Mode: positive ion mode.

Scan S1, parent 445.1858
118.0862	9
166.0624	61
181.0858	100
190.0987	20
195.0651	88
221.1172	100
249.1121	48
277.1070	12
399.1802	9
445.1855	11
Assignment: Best ion formula, uncertain: C24H29O8+. (p = 0.80). Retention 4.7 min.
Peak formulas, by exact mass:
  445.1855 precursor
  399.1802 C23H27O6+ loss of CH2O2
  277.1070 C15H17O5+
  249.1121 C14H17O4+
  221.1172 C13H17O3+
  195.0651 C10H11O4+
  190.0987 C12H14O2+•
  181.0858 C10H13O3+
  166.0624 C9H10O3+•

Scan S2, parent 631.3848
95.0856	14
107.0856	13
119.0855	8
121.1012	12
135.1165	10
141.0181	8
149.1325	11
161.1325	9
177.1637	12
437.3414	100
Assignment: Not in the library, but it fragments like Monoglucuronylglycyrrhetinic acid (CC1(C(=O)O)CCC2(C)CCC3(C)C(=CC(=O)C4C5(C)CCC(OC6OC(C(=O)O)C(O)C(O)C6O)C(C)(C)C5CCC43C)C2C1) offset by -15.9949 = -O. That gives C36H54O9 ([M+H]+). Most simply one oxygen fewer (a deoxy form), position undetermined. Treat the relationship as a lead only. Retention 4.7 min.
Peak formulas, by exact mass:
  437.3414 C30H45O2+
  177.1637 C13H21+
  161.1325 C12H17+
  149.1325 C11H17+
  119.0855 C9H11+
  107.0856 C8H11+
  95.0856 C7H11+

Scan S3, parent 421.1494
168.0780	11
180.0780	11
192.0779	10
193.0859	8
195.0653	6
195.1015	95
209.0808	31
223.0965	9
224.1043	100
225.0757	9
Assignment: C21H25O9+; most likely C21H24O9 as [M+H]+. No structure assigned. (p = 0.89). Retention 4.7 min.
Peak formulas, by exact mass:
  225.0757 C11H13O5+
  224.1043 C12H16O4+•
  223.0965 C12H15O4+
  209.0808 C11H13O4+
  195.1015 C11H15O3+
  195.0653 C10H11O4+
  193.0859 C11H13O3+
  180.0780 C10H12O3+•
  168.0780 C9H12O3+•
Possible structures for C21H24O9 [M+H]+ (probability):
  COc1cc(C(=O)C(C)Oc2c(OC)cc(C(=O)O)cc2OC)cc(OC)c1OC (in silico), p=0.15
  other, p=0.85

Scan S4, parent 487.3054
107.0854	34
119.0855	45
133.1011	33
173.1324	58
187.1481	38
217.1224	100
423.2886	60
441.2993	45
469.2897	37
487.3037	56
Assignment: Composition C29H43O6+; not identified further. (p = 1.00). Retention 4.7 min.
Peak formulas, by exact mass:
  487.3037 precursor
  441.2993 C28H41O4+ loss of CH2O2
  423.2886 C28H39O3+ loss of CH2O2 + H2O
  217.1224 C14H17O2+
  187.1481 C14H19+
  173.1324 C13H17+
  119.0855 C9H11+
  107.0854 C8H11+

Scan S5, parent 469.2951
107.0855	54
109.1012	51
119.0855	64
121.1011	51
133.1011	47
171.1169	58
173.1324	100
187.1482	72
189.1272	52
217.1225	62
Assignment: No confident match or formula. Retention 4.7 min.

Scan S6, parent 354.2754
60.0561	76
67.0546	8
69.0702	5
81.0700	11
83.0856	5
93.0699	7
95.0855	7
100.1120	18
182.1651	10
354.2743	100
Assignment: Best ion formula, uncertain: C19H36N3O3+. (p = 0.69). Retention 4.8 min.
Peak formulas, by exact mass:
  354.2743 precursor
  182.1651 C10H20N3+
  100.1120 C6H14N+
  95.0855 C7H11+
  93.0699 C7H9+
  83.0856 C6H11+
  81.0700 C6H9+
  69.0702 C5H9+
  67.0546 C5H7+

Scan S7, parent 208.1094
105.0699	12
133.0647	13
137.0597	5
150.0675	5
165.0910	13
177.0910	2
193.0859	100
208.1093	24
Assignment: [M]+ of alpha-Asarone (C12H16O3); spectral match. CC=Cc1cc(OC)c(OC)cc1OC. Belongs to Benzenoids / Phenol ethers. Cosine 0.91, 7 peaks. Retention 4.8 min.
Peak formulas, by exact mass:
  208.1093 precursor
  193.0859 C11H13O3+ loss of CH3
  177.0910 C11H13O2+ loss of CH3O
  165.0910 C10H13O2+ loss of C2H3O
  137.0597 C8H9O2+ loss of C4H7O
  133.0647 C9H9O+ loss of C3H7O2
  105.0699 C8H9+

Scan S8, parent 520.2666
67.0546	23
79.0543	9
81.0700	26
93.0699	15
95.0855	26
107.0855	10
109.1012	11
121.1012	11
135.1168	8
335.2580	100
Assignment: Composition C24H43NO9P+; not identified further. Likely class: Glycerophospholipids. (p = 0.99). Retention 4.8 min.
Peak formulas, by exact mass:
  335.2580 C21H35O3+
  109.1012 C8H13+
  107.0855 C8H11+
  95.0855 C7H11+
  93.0699 C7H9+
  81.0700 C6H9+
  79.0543 C6H7+
  67.0546 C5H7+

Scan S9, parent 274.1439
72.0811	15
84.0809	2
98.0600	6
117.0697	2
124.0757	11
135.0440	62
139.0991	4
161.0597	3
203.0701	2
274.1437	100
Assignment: Composition C16H20NO3+; not identified further. Likely class: Benzodioxoles. (p = 1.00). Retention 4.8 min.
Peak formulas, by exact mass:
  274.1437 precursor
  161.0597 C10H9O2+
  135.0440 C8H7O2+
  124.0757 C7H10NO+
  98.0600 C5H8NO+
  72.0811 C4H10N+

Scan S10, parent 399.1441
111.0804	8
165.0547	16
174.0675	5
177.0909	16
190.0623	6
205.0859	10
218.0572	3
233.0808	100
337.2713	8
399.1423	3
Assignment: C22H23O7+; most likely C22H22O7 as [M+H]+. No structure assigned. (p = 0.93). Retention 4.8 min.
Peak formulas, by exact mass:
  399.1423 precursor
  233.0808 C13H13O4+
  205.0859 C12H13O3+
  177.0909 C11H13O2+
  165.0547 C9H9O3+
  111.0804 C7H11O+

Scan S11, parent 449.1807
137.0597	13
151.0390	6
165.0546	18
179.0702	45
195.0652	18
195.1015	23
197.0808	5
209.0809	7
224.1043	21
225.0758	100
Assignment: Best ion formula, uncertain: C23H29O9+. (p = 0.78). Retention 4.8 min.
Peak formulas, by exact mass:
  225.0758 C11H13O5+
  224.1043 C12H16O4+•
  209.0809 C11H13O4+
  197.0808 C10H13O4+
  195.1015 C11H15O3+
  195.0652 C10H11O4+
  179.0702 C10H11O3+
  165.0546 C9H9O3+
  151.0390 C8H7O3+
  137.0597 C8H9O2+

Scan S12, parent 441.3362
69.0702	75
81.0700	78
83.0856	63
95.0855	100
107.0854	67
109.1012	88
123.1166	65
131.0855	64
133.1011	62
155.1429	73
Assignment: Unassigned. Retention 4.9 min.

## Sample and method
Source given for the study: environmental samples
Instrument: Q Exactive
Study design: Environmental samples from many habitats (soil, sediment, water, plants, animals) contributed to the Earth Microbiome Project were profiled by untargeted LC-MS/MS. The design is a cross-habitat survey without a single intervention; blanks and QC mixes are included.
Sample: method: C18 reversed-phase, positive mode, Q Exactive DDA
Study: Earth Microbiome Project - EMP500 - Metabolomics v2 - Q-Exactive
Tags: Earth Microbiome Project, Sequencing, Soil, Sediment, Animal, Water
